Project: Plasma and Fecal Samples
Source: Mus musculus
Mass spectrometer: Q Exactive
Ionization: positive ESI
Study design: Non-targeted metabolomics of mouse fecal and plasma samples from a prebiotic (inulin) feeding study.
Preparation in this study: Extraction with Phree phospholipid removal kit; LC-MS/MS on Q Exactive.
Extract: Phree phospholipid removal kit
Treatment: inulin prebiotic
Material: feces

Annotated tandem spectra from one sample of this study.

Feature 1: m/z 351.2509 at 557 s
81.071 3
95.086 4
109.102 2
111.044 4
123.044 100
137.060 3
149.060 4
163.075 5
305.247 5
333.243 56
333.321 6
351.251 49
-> Likely formula C19H36O4 ([M+Na]+, ion C19H36NaO4+). Another ion of the same compound would help confirm this.

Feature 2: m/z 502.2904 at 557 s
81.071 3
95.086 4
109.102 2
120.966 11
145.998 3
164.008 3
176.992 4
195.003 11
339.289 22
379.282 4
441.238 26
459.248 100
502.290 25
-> LPE 18:1, C23H46NO7P, [M+Na]+ (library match). Compound class: lysophosphatidylethanolamine.

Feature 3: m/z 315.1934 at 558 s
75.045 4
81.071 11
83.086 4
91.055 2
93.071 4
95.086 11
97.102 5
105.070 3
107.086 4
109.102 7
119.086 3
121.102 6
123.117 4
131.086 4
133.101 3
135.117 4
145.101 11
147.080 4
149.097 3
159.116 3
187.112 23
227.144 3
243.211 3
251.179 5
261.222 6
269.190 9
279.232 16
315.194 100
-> Composition C18H28NaO3+; not identified further. Likely class: Fatty Acyls. Another ion of the same compound would help confirm this.

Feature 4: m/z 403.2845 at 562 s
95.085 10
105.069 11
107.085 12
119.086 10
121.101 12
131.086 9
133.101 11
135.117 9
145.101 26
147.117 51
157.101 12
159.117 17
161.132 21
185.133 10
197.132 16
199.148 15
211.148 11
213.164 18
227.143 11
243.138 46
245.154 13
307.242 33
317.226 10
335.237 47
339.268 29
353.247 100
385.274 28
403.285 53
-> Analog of methyl (3alpha)-3-hydroxy-12-oxocholan-24-oate (COC(=O)CCC(C)C1CCC2C3CCC4CC(O)CCC4(C)C3CC(=O)C12C); mass difference -2.0157, -H2. That gives C25H38O4 ([M+H]+). Suggests two fewer hydrogens (one more ring or double bond). The scaffold is a hypothesis.

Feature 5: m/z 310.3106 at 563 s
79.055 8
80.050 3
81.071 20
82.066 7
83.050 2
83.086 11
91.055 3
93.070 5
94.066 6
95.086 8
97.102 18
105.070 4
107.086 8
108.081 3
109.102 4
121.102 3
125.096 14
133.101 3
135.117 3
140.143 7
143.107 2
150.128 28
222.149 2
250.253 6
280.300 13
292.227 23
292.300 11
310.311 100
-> Composition C20H40NO+; not identified further.

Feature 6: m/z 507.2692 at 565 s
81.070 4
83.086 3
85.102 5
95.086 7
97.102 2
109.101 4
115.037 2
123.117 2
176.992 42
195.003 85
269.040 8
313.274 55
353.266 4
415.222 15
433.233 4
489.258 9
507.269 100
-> Lipid LPG 16:0 (C22H45O9P, [M+Na]+); chains and positions are not fixed.

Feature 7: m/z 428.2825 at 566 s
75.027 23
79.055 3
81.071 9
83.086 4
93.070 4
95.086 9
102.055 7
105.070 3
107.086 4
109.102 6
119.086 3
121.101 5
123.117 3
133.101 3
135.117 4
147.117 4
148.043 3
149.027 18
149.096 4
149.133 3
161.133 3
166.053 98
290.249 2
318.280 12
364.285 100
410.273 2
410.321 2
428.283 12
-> Likely formula C23H41NO4S ([M+H]+, ion C23H42NO4S+). Likely class: Carboxylic acids and derivatives.

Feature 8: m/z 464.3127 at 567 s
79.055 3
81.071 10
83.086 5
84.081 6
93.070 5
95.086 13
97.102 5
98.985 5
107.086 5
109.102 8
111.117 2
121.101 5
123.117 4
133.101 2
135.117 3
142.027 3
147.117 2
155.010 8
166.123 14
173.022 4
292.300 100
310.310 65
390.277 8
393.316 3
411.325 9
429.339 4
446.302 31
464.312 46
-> [M+H]+ of LPE O-18:2, C23H46NO6P; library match, given at the level the spectrum supports. Class: ether lysophosphatidylethanolamine.

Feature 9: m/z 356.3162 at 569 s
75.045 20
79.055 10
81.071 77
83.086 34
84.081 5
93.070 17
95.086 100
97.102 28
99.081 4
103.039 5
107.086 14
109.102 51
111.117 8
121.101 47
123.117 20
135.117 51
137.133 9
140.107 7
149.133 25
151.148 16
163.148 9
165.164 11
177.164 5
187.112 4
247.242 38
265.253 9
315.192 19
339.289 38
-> Composition C21H42NO3+; not identified further.

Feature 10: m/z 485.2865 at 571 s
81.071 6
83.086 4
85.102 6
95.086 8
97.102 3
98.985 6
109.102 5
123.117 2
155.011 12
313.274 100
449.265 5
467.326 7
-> [M+H]+ of C22H45O9P. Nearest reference: LPG 16:0; the fit is partial. Belongs to lysophosphatidylglycerol.

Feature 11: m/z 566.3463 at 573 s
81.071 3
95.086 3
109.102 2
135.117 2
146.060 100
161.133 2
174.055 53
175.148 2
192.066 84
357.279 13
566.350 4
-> Likely formula C34H47NO6 ([M+H]+, ion C34H48NO6+).
Ranked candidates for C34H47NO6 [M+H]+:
  CC(CCC(=O)O)C1CCC2C3C(O)CC4CC(OC(=O)CC5C(=O)Nc6ccccc65)CCC4(C)C3CCC12C (in silico), p=17%
  CC(CCC(=O)O)C1CCC2C3CC(O)C4CC(OC(=O)CC5C(=O)Nc6ccccc65)CCC4(C)C3CCC12C (in silico), p=5%
  other, p=78%

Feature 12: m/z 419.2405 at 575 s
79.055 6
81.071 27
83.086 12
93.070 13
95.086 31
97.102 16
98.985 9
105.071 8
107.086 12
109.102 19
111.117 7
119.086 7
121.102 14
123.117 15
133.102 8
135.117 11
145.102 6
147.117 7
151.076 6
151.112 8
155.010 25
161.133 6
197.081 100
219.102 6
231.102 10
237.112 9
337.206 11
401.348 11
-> Composition C24H35O6+; not identified further. Likely class: Prenol lipids.

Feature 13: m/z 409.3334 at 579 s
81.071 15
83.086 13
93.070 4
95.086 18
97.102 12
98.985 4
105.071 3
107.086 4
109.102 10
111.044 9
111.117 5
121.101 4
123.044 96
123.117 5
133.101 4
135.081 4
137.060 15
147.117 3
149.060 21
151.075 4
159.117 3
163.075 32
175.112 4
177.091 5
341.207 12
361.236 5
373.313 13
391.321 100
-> Likely formula C25H44O4 ([M+H]+, ion C25H45O4+). Likely class: Fatty Acyls.

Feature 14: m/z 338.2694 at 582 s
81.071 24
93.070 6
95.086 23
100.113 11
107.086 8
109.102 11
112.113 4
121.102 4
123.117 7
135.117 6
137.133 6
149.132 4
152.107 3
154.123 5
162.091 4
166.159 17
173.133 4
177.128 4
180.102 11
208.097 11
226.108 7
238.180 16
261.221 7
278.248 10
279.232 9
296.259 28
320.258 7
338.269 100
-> Composition C20H36NO3+; not identified further.

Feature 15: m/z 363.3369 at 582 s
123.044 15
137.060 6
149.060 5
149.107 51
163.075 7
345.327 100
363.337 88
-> Tentative composition C23H43N2O+.

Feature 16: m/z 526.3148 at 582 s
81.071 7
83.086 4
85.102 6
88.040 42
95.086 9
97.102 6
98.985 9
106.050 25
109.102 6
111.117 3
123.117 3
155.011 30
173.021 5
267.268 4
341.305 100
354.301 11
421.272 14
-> C24H48NO9P, [M+H]+: LPS 18:0 or an isomer (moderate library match). Class: lysophosphatidylserine.

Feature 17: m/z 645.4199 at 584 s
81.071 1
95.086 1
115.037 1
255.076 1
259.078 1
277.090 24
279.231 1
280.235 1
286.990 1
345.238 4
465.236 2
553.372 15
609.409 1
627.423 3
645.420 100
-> No confident match or formula.

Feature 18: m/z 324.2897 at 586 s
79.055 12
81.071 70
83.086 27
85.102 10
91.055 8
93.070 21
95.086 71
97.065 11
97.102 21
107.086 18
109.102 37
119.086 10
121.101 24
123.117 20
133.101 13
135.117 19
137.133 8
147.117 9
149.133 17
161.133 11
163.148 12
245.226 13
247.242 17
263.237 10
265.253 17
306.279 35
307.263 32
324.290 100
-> Composition C20H38NO2+; not identified further.

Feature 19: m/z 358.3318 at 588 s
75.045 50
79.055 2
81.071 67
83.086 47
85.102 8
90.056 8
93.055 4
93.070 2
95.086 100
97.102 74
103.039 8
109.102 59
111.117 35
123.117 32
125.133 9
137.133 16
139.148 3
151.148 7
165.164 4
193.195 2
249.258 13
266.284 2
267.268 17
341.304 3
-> Composition C21H44NO3+; not identified further.

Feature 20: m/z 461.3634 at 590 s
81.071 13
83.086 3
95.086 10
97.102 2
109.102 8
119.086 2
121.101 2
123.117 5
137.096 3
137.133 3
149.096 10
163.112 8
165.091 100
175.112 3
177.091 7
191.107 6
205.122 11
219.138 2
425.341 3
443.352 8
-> Composition C29H49O4+; not identified further. Likely class: Prenol lipids.

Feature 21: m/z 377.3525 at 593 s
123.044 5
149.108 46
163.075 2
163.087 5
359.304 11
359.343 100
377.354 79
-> Likely formula C24H44N2O ([M+H]+, ion C24H45N2O+).

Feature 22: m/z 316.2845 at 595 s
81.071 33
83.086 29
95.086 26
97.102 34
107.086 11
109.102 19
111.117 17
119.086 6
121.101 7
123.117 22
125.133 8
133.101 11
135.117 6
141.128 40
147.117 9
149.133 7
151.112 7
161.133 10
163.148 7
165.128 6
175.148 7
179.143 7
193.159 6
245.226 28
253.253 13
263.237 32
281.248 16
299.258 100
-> Composition C18H38NO3+; not identified further. Likely class: Fatty Acyls.
